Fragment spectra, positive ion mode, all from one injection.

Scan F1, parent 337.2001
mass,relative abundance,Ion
81.070,0.18,C6H9+
109.065,0.64,C7H9O+
131.085,0.17,C10H11+
133.065,0.14,C9H9O+
137.060,1.00,C8H9O2+
149.096,0.31,C10H13O+
159.080,0.16,C11H11O+
177.091,0.29,C11H13O2+
240.966,0.27,
337.199,0.76,C19H29O5+ precursor
ID: Ion formula C19H29O5+; adduct and structure open. Confidence 0.95. Observed at 4.7 min.

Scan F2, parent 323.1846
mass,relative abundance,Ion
71.049,0.24,C4H7O+
81.070,0.21,C6H9+
93.070,0.18,C7H9+
95.085,0.21,C7H11+
109.065,0.75,C7H9O+
121.101,0.17,
135.117,0.21,C10H15+
137.060,1.00,C8H9O2+
149.096,0.18,C10H13O+
323.185,0.39,C18H27O5+ precursor
ID: Tentative composition C18H27O5+. This ion alone may not settle the call. Confidence 0.89. Observed at 4.7 min.

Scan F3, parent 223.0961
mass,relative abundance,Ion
81.070,0.37,C6H9+
95.085,0.43,C7H11+
107.085,0.17,C8H11+
109.101,0.18,C8H13+
111.044,0.44,C6H7O2+
149.023,0.88,C8H5O3+ (C4H10O lost)
181.086,1.00,C10H13O3+ (C2H2O lost)
181.121,0.17,
205.086,0.30,C12H13O3+ (H2O lost)
223.096,1.00,C12H15O4+ precursor
ID: Ion formula C12H15O4+; adduct and structure open. Confidence 1.00. Observed at 4.7 min.

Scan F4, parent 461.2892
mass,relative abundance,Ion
85.065,0.81,C5H9O+
113.060,0.78,C6H9O2+
265.158,0.28,
283.169,0.59,C19H23O2+
313.216,0.32,C21H29O2+
385.237,0.28,C24H33O4+ (C3H8O2 lost)
407.257,0.40,C27H35O3+ (3 H2O lost)
425.268,0.49,C27H37O4+ (2 H2O lost)
443.278,1.00,C27H39O5+ (H2O lost)
461.289,0.56,C27H41O6+ precursor
ID: Ion formula C27H41O6+; adduct and structure open. Confidence 1.00. Observed at 4.7 min.

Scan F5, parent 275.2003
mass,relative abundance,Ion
91.054,0.17,C7H7+
95.085,0.17,C7H11+
105.070,0.25,C8H9+
119.085,0.29,C9H11+
133.101,0.23,C10H13+
147.117,0.26,C11H15+
159.117,0.15,C12H15+
257.081,0.20,
257.190,0.13,C18H25O+ (H2O lost)
275.200,1.00,C18H27O2+ precursor
ID: Ion formula C18H27O2+; adduct and structure open. Confidence 1.00. Observed at 4.8 min.

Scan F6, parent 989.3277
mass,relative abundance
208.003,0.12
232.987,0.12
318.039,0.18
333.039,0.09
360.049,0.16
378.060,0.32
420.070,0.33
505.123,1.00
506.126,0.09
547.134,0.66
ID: Unassigned. Observed at 4.8 min.

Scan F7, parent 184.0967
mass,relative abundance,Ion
72.081,0.11,C4H10N+
81.070,0.07,C6H9+
100.076,0.09,C5H10NO+ (C4H4O2 lost)
123.044,0.06,C7H7O2+ (C2H7NO lost)
125.060,0.32,C7H9O2+ (C2H5NO lost)
139.075,0.38,C8H11O2+ (CH3NO lost)
141.054,0.14,C7H9O3+ (C2H5N lost)
166.085,0.10,C9H12NO2+ (H2O lost)
167.070,0.25,C9H11O3+ (NH3 lost)
184.096,1.00,C9H14NO3+ precursor
ID: Ion formula C9H14NO3+; adduct and structure open. Confidence 1.00. Observed at 4.8 min.

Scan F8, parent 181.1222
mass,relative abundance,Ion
93.070,0.19,C7H9+ (C4H8O2 lost)
95.085,0.16,C7H11+ (C4H6O2 lost)
107.085,0.24,C8H11+ (C3H6O2 lost)
111.044,0.72,C6H7O2+ (C5H10 lost)
125.060,0.30,C7H9O2+ (C4H8 lost)
135.080,0.20,C9H11O+ (C2H6O lost)
135.117,0.30,C10H15+ (CH2O2 lost)
145.101,0.19,C11H13+ (2 H2O lost)
163.111,0.25,C11H15O+ (H2O lost)
181.122,1.00,C11H17O2+ precursor
ID: Ion C11H17O2+, likely [M+H]+ of C11H16O2; structure open. Confidence 0.83. Observed at 4.8 min.

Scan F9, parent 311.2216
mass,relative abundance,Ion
67.054,0.52,C5H7+
81.070,0.82,C6H9+
83.085,0.55,C6H11+
93.070,0.54,C7H9+
95.085,0.75,C7H11+
99.080,0.58,C6H11O+
121.101,0.49,
137.060,0.50,C8H9O2+
275.200,1.00,C18H27O2+ (2 H2O lost)
293.211,0.89,C18H29O3+ (H2O lost)
ID: Ion formula C18H31O4+; adduct and structure open. Confidence 1.00. Observed at 4.8 min.

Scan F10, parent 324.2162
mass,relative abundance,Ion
81.070,0.21,C6H9+
85.065,0.16,C5H9O+
93.070,0.17,C7H9+
109.065,0.51,C7H9O+
119.085,0.17,C9H11+
133.101,0.14,C10H13+
137.060,0.98,C8H9O2+
161.096,0.27,C11H13O+
289.180,0.20,C18H25O3+ (H2O + NH3 lost)
307.190,1.00,C18H27O4+ (NH3 lost)
ID: Ion C18H30NO4+, likely [M+NH4]+ of C18H26O4; structure open. Confidence 0.93. Observed at 4.8 min.

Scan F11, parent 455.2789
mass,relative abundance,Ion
71.049,0.33,C4H7O+
81.070,0.34,C6H9+
83.085,0.32,C6H11+
97.065,0.28,C6H9O+
111.080,0.40,C7H11O+
123.117,0.30,
281.153,0.31,C19H21O2+
295.133,0.64,C19H19O3+
437.268,0.55,C28H37O4+ (H2O lost)
455.280,1.00,C28H39O5+ precursor
ID: Ion formula C28H39O5+; adduct and structure open. Confidence 0.96. Observed at 4.8 min.

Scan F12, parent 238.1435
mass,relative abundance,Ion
109.065,0.03,
136.112,0.02,
137.096,0.03,
153.091,0.05,C9H13O2+ (C4H7NO lost)
178.122,1.00,C11H16NO+ (C2H4O2 lost)
179.126,0.07,
181.086,0.03,
197.081,0.03,
198.112,0.45,C10H16NO3+ (C3H4 lost)
238.143,0.94,C13H20NO3+ precursor
ID: Ion formula C13H20NO3+; adduct and structure open. Confidence 1.00. Observed at 4.8 min.

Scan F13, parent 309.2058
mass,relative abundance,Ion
81.070,0.36,C6H9+
93.070,0.26,C7H9+
95.085,0.36,C7H11+
109.065,0.80,C7H9O+
135.117,0.34,C10H15+
137.060,1.00,C8H9O2+
163.112,0.24,C11H15O+
273.185,0.38,C18H25O2+ (2 H2O lost)
291.195,0.45,C18H27O3+ (H2O lost)
309.207,0.38,C18H29O4+ precursor
ID: Ion formula C18H29O4+; adduct and structure open. Confidence 0.99. Observed at 4.8 min.

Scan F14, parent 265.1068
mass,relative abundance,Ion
83.049,0.13,C5H7O+
95.085,0.10,C7H11+
139.039,0.42,C7H7O3+
139.075,0.10,C8H11O2+
168.078,1.00,C9H12O3+•
203.106,0.47,C13H15O2+ (CH2O3 lost)
234.149,0.19,
247.096,0.15,C14H15O4+ (H2O lost)
247.168,0.17,
265.107,0.95,C14H17O5+ precursor
ID: Ion formula C14H17O5+; adduct and structure open. Confidence 1.00. Observed at 4.9 min.

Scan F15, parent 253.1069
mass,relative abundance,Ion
179.070,0.25,C10H11O3+ (C3H6O2 lost)
189.127,0.07,
191.106,0.10,C12H15O2+ (CH2O3 lost)
193.122,0.11,
209.117,0.16,C12H17O3+ (CO2 lost)
217.122,0.10,
220.073,0.07,
235.096,1.00,C13H15O4+ (H2O lost)
235.131,0.22,
236.100,0.07,
ID: Ion C13H17O5+, likely [M+H]+ of C13H16O5; structure open. Confidence 0.96. Observed at 4.9 min.

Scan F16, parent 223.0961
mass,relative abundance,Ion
81.070,0.12,C6H9+
93.070,0.13,C7H9+
95.085,0.16,C7H11+
107.085,0.12,C8H11+
111.044,0.38,C6H7O2+
145.065,0.14,C10H9O+ (C2H6O3 lost)
159.969,0.11,
181.086,0.90,C10H13O3+ (C2H2O lost)
205.086,0.30,C12H13O3+ (H2O lost)
223.096,1.00,C12H15O4+ precursor
ID: Ion C12H15O4+, likely [M+H]+ of C12H14O4; structure open. Confidence 0.86. Observed at 4.9 min.

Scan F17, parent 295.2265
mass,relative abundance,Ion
67.054,0.32,C5H7+
81.070,0.48,C6H9+
93.070,0.33,C7H9+
95.085,0.47,C7H11+
107.085,0.28,C8H11+
109.101,0.29,C8H13+
121.101,0.42,
191.107,0.52,
277.216,1.00,C18H29O2+ (H2O lost)
295.229,0.36,C18H31O3+ precursor
ID: Ion formula C18H31O3+; adduct and structure open. Confidence 1.00. Observed at 4.9 min.

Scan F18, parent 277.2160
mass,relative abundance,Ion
67.054,0.17,C5H7+
81.070,0.21,C6H9+
93.070,0.22,C7H9+
95.085,0.29,C7H11+
107.085,0.21,C8H11+
109.101,0.26,C8H13+
121.101,0.29,
135.117,0.29,C10H15+
149.132,0.22,C11H17+
277.216,1.00,C18H29O2+ precursor
ID: Ion formula C18H29O2+; adduct and structure open. Likely class: Fatty Acyls. Confidence 1.00. Observed at 4.9 min.

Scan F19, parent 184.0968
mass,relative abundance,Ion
72.081,0.10,C4H10N+
81.070,0.07,C6H9+
97.065,0.06,C6H9O+ (C3H5NO2 lost)
100.076,0.08,C5H10NO+ (C4H4O2 lost)
121.101,0.06,
125.060,0.32,C7H9O2+ (C2H5NO lost)
139.075,0.40,C8H11O2+ (CH3NO lost)
166.086,0.10,C9H12NO2+ (H2O lost)
167.070,0.23,C9H11O3+ (NH3 lost)
184.096,1.00,C9H14NO3+ precursor
ID: Ion formula C9H14NO3+; adduct and structure open. Confidence 1.00. Observed at 4.9 min.

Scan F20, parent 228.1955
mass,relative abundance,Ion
67.054,0.26,C5H7+
69.070,0.21,C5H9+
81.070,0.39,C6H9+
83.085,0.46,C6H11+
95.085,1.00,C7H11+
97.101,0.33,C7H13+
109.101,0.70,C8H13+
133.101,0.20,C10H13+ (C3H13NO2 lost)
175.148,0.83,C13H19+ (2 H2O + NH3 lost)
193.158,0.40,C13H21O+ (H2O + NH3 lost)
ID: Ion formula C13H26NO2+; adduct and structure open. Confidence 1.00. Observed at 5.0 min.

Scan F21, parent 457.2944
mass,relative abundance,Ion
71.049,0.73,C4H7O+
81.070,0.35,C6H9+
83.085,0.24,C6H11+
95.085,0.27,C7H11+
97.065,0.24,C6H9O+
111.080,0.38,C7H11O+
283.170,0.29,C19H23O2+
421.276,0.27,
439.285,0.52,C28H39O4+ (H2O lost)
457.296,1.00,C28H41O5+ precursor
ID: Ion formula C28H41O5+; adduct and structure open. Confidence 0.99. Observed at 5.0 min.

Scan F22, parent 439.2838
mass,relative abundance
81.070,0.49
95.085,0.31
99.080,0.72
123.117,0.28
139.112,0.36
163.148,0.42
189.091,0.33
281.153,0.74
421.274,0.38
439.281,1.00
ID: Unassigned. Observed at 5.1 min.

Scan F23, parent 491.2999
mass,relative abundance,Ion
71.049,0.65,C4H7O+
81.070,0.28,C6H9+
95.085,0.72,C7H11+
97.065,0.38,C6H9O+
111.080,0.28,C7H11O+
119.085,0.29,C9H11+
121.101,0.24,
123.117,0.26,
189.091,0.26,C12H13O2+
347.221,1.00,C21H31O4+
ID: Tentative composition C28H43O7+. Confidence 0.78. Observed at 5.1 min.

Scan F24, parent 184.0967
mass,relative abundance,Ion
72.081,0.08,C4H10N+
81.070,0.07,C6H9+
100.076,0.07,C5H10NO+ (C4H4O2 lost)
121.101,0.06,
125.060,0.30,C7H9O2+ (C2H5NO lost)
139.075,0.40,C8H11O2+ (CH3NO lost)
157.086,0.06,C8H13O3+ (HCN lost)
166.086,0.10,C9H12NO2+ (H2O lost)
167.070,0.24,C9H11O3+ (NH3 lost)
184.096,1.00,C9H14NO3+ precursor
ID: Ion C9H14NO3+, likely [M+H]+ of C9H13NO3; structure open. Confidence 0.93. Observed at 5.1 min.
Possible structures for C9H13NO3 [M+H]+ (probability): 3-Aipta, CC(=O)C1=C(O)C(C(C)C)NC1=O, p=20% | none of these, p=80%

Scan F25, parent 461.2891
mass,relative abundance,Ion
67.054,0.25,C5H7+
85.065,0.95,C5H9O+
95.049,0.28,C6H7O+
113.060,1.00,C6H9O2+
283.169,0.69,C19H23O2+
313.216,0.21,C21H29O2+
385.237,0.36,C24H33O4+ (C3H8O2 lost)
425.268,0.33,C27H37O4+ (2 H2O lost)
443.279,0.81,C27H39O5+ (H2O lost)
461.289,0.22,C27H41O6+ precursor
ID: Ion formula C27H41O6+; adduct and structure open. Confidence 1.00. Observed at 5.1 min.

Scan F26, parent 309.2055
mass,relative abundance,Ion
71.086,0.32,C5H11+
81.070,0.19,C6H9+
93.070,0.19,C7H9+
99.080,0.34,C6H11O+
109.065,0.49,C7H9O+
135.117,0.37,C10H15+
137.060,0.74,C8H9O2+
205.122,1.00,C13H17O2+
273.185,0.18,C18H25O2+ (2 H2O lost)
309.206,0.19,C18H29O4+ precursor
ID: Ion formula C18H29O4+; adduct and structure open. Confidence 1.00. Observed at 5.1 min.

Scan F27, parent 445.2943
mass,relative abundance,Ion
85.065,0.59,C5H9O+
113.060,0.57,C6H9O2+
267.174,0.91,C19H23O+
285.184,0.25,C19H25O2+
297.221,0.51,C21H29O+
351.231,0.27,C24H31O2+ (C3H10O3 lost)
391.262,0.26,C27H35O2+ (3 H2O lost)
409.273,0.59,C27H37O3+ (2 H2O lost)
427.283,0.49,C27H39O4+ (H2O lost)
445.294,1.00,C27H41O5+ precursor
ID: Ion formula C27H41O5+; adduct and structure open. Confidence 1.00. Observed at 5.2 min.

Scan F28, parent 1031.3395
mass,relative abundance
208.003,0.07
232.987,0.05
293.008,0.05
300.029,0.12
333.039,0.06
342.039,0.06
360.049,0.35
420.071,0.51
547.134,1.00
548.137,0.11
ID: No confident match or formula. Observed at 5.2 min.

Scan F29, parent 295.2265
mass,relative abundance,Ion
71.086,0.31,C5H11+
81.070,0.34,C6H9+
99.080,0.40,C6H11O+
107.085,0.30,C8H11+
109.101,0.31,C8H13+
121.101,0.28,
135.117,0.31,C10H15+
145.101,0.49,C11H13+
259.205,0.43,C18H27O+ (2 H2O lost)
277.216,1.00,C18H29O2+ (H2O lost)
ID: Ion formula C18H31O3+; adduct and structure open. Confidence 1.00. Observed at 5.2 min.

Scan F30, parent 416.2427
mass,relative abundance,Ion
74.060,0.31,C3H8NO+
102.055,0.44,C4H8NO2+
120.065,0.66,C4H10NO3+
135.044,0.33,C8H7O2+
188.055,0.45,C7H10NO5+
213.164,0.37,C16H21+
229.195,0.51,C17H25+
271.206,1.00,C19H27O+
398.231,0.59,C24H32NO4+ (H2O lost)
416.246,0.36,C24H34NO5+ precursor
ID: Ion formula C24H34NO5+; adduct and structure open. Confidence 0.99. Observed at 5.3 min.

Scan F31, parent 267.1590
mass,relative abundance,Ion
107.085,0.13,C8H11+
111.044,0.11,C6H7O2+
137.060,1.00,C8H9O2+
175.148,0.06,C13H19+ (C2H4O4 lost)
185.132,0.08,C14H17+ (CH6O4 lost)
203.143,0.10,C14H19O+ (CH2O2 + H2O lost)
213.127,0.07,C15H17O+ (3 H2O lost)
221.153,0.06,C14H21O2+ (CH2O2 lost)
249.148,0.28,C15H21O3+ (H2O lost)
267.159,0.30,C15H23O4+ precursor
ID: Ion formula C15H23O4+; adduct and structure open. Confidence 1.00. Observed at 5.3 min.

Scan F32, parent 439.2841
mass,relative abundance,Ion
69.070,0.35,C5H9+
81.070,0.54,C6H9+
83.085,0.35,C6H11+
95.085,0.44,C7H11+
123.117,0.48,
173.096,0.40,C12H13O+
281.153,0.45,C19H21O2+
283.169,0.38,C19H23O2+
421.274,0.61,C28H37O3+ (H2O lost)
439.282,1.00,C28H39O4+ precursor
ID: Tentative composition C28H39O4+. Confidence 0.77. Observed at 5.3 min.

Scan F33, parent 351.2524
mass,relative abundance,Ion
67.054,0.62,C5H7+
71.086,0.56,C5H11+
81.070,0.90,C6H9+
85.101,0.73,C6H13+
95.085,0.85,C7H11+
99.080,0.48,C6H11O+
109.101,0.44,C8H13+
113.096,0.68,C7H13O+
333.242,0.51,C21H33O3+ (H2O lost)
351.253,1.00,C21H35O4+ precursor
ID: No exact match. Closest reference: FA 20:2;O ([M+H-H2O]+ 307.2632), shifted by +43.9898 (+CO2). Ion formula C21H35O4+. Probably a carboxyl group added; the site is not known. Treat the relationship as a lead only. Observed at 5.3 min.

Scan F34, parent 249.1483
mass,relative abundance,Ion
79.054,0.06,C6H7+
81.070,0.11,C6H9+
107.085,0.21,C8H11+
109.065,0.06,C7H9O+
111.044,0.08,C6H7O2+
137.060,1.00,C8H9O2+
185.132,0.08,C14H17+ (CH2O2 + H2O lost)
203.143,0.07,C14H19O+ (CH2O2 lost)
213.127,0.07,C15H17O+ (2 H2O lost)
249.148,0.12,C15H21O3+ precursor
ID: Ion formula C15H21O3+; adduct and structure open. Confidence 1.00. May be an in-source fragment of F31. Observed at 5.3 min.

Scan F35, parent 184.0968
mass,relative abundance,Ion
72.081,0.07,C4H10N+
81.070,0.07,C6H9+
100.076,0.06,C5H10NO+ (C4H4O2 lost)
123.044,0.06,C7H7O2+ (C2H7NO lost)
125.060,0.31,C7H9O2+ (C2H5NO lost)
139.075,0.39,C8H11O2+ (CH3NO lost)
157.086,0.06,C8H13O3+ (HCN lost)
166.086,0.10,C9H12NO2+ (H2O lost)
167.070,0.24,C9H11O3+ (NH3 lost)
184.096,1.00,C9H14NO3+ precursor
ID: Ion C9H14NO3+, likely [M+H]+ of C9H13NO3; structure open. Confidence 0.93. Observed at 5.3 min.
Possible structures for C9H13NO3 [M+H]+ (probability): 3-Aipta, CC(=O)C1=C(O)C(C(C)C)NC1=O, p=20% | none of these, p=80%

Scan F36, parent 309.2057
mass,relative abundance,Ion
81.070,0.41,C6H9+
95.085,0.42,C7H11+
109.065,0.48,C7H9O+
111.044,0.30,C6H7O2+
121.101,0.28,
137.060,0.51,C8H9O2+
177.127,0.30,C12H17O+
273.185,0.69,C18H25O2+ (2 H2O lost)
291.195,1.00,C18H27O3+ (H2O lost)
309.208,0.31,C18H29O4+ precursor
ID: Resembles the [M+H-2H2O]+ spectrum of FA 18:2;O3 (m/z 293.2111); the precursor differs by +O. That gives C18H29O4+. The scaffold is a hypothesis. Observed at 5.3 min.

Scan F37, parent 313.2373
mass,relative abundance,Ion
67.054,0.32,C5H7+
81.070,0.49,C6H9+
93.070,0.30,C7H9+
95.085,0.53,C7H11+
107.085,0.35,C8H11+
109.101,0.36,C8H13+
121.101,0.46,
135.117,0.33,C10H15+
277.216,1.00,C18H29O2+ (2 H2O lost)
295.227,0.39,C18H31O3+ (H2O lost)
ID: Ion formula C18H33O4+; adduct and structure open. Confidence 1.00. Observed at 5.3 min.

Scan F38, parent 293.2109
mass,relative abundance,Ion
71.086,0.46,C5H11+
93.070,0.20,C7H9+
99.080,0.41,C6H11O+
121.101,0.22,
151.112,1.00,C10H15O+
161.096,0.23,C11H13O+
177.127,0.65,C12H17O+
257.081,0.28,
275.200,0.45,C18H27O2+ (H2O lost)
293.212,0.52,C18H29O3+ precursor
ID: Level 3: related to FA 18:3;O, with -H2 (-2.0157 Da). Ion C18H29O3+, neutral C18H28O3. Reads as two fewer hydrogens (one more ring or double bond). The link is tentative. Observed at 5.3 min.

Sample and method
Organism: Alternaria
Instrument: Q Exactive
Preparation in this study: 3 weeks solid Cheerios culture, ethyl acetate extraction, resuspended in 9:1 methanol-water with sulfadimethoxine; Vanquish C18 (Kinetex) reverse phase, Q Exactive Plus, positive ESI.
Run details: material: fungal culture extract; extract: ethyl acetate; time: 3 weeks; method: C18 reverse phase, positive ESI, Q Exactive
Data set: Chemical and Genetic Fungal Diversity
